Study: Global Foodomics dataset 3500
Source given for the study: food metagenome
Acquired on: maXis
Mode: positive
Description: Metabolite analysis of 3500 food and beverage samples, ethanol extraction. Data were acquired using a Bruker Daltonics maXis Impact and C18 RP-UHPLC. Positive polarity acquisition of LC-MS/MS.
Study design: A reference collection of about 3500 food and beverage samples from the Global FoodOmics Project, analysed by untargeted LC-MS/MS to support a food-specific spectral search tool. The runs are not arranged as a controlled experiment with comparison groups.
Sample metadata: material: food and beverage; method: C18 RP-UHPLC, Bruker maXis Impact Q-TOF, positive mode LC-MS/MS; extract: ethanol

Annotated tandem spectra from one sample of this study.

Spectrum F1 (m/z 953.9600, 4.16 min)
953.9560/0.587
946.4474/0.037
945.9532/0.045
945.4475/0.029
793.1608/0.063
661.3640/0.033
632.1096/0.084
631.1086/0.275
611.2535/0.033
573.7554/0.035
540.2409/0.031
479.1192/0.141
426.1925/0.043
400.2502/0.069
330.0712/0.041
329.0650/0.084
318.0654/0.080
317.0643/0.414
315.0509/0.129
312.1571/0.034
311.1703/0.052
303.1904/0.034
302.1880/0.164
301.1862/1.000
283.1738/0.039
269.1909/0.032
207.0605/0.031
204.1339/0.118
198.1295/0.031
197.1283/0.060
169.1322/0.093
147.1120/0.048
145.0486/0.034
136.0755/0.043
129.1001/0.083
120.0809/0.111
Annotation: Unknown.

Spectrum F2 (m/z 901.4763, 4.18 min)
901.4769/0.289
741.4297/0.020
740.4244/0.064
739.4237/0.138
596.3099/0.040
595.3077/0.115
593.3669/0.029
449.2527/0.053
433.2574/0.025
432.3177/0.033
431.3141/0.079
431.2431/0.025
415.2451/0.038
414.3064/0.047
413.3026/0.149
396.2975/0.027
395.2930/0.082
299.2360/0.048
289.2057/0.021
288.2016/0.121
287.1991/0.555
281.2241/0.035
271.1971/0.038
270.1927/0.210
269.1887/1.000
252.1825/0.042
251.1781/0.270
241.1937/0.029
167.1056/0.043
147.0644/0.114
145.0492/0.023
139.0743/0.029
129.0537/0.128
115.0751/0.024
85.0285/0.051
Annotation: Composition C45H73O18+; not identified further. Class: Steroids and steroid derivatives. Confidence 0.97.
Structure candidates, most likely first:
- CC(CCC1(O)OC2CC3C4CC=C5CC(O)CC(OC6OC(CO)C(O)C(O)C6O)C5(C)C4CCC3(C)C2C1C)COC1OC(CO)C(O)C(O)C1OC1OC(C)C(O)C(O)C1O as [M+H-H2O]+ (15%)
- CC(CCC1(O)OC2CC3C4CC=C5CC(O)CC(OC6OC(CO)C(O)C(O)C6OC6OC(C)C(O)C(O)C6O)C5(C)C4CCC3(C)C2C1C)COC1OC(CO)C(O)C(O)C1O as [M+H-H2O]+ (9%)
- CC(CCC1(O)OC2CC3C4=CC=C5CC(OC6OC(CO)C(O)C(O)C6OC6OC(C)C(O)C(O)C6O)CCC5(C)C4CCC3(C)C2C1C)COC1OC(CO)C(O)C(O)C1O as [M+H]+ (8%)
- CC1CCC2(OC1)OC1CC3C4CC=C5CC(OC6OC(CO)C(O)C(OC7OC(CO)C(O)C(O)C7O)C6OC6OC(C)C(O)C(O)C6O)CC(O)C5(C)C4CCC3(C)C1C2C as [M+H]+ (4%)
- CC(CCC1(O)OC2CC3C4CC=C5CC(OC6OC(CO)C(O)C(O)C6OC6OC(C)C(O)C(O)C6O)CC(O)C5(C)C4CCC3(C)C2C1C)COC1OC(CO)C(O)C(O)C1O as [M+H-H2O]+ (in silico) (3%)
- not listed (61%)
Peak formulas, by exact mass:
- 85.0285 = C4H5O2+
- 129.0537 = C6H9O3+
- 147.0644 = C6H11O4+
- 167.1056 = C10H15O2+
- 251.1781 = C19H23+
- 269.1887 = C19H25O+
- 287.1991 = C19H27O2+
- 299.2360 = C21H31O+
- 395.2930 = C27H39O2+
- 413.3026 = C27H41O3+
- 431.3141 = C27H43O4+
- 449.2527 = C25H37O7+
- 595.3077 = C31H47O11+
- 739.4237 = C39H63O13+ (loss of C6H10O5)
- 901.4769 = C45H73O18+ (precursor)

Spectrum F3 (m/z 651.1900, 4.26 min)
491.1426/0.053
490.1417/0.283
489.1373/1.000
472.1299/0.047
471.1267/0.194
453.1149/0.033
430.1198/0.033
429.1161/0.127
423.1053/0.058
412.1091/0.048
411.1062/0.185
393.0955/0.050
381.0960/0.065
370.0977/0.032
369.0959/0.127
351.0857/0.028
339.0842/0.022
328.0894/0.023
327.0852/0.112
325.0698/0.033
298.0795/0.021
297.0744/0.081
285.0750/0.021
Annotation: Likely formula C30H34O16 ([M+H]+, ion C30H35O16+). Confidence 0.98.
Peak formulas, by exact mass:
- 297.0744 = C17H13O5+
- 327.0852 = C18H15O6+
- 369.0959 = C20H17O7+
- 381.0960 = C21H17O7+
- 393.0955 = C22H17O7+
- 411.1062 = C22H19O8+
- 423.1053 = C23H19O8+
- 429.1161 = C22H21O9+
- 471.1267 = C24H23O10+ (loss of C6H12O6)
- 489.1373 = C24H25O11+ (loss of C6H10O5)
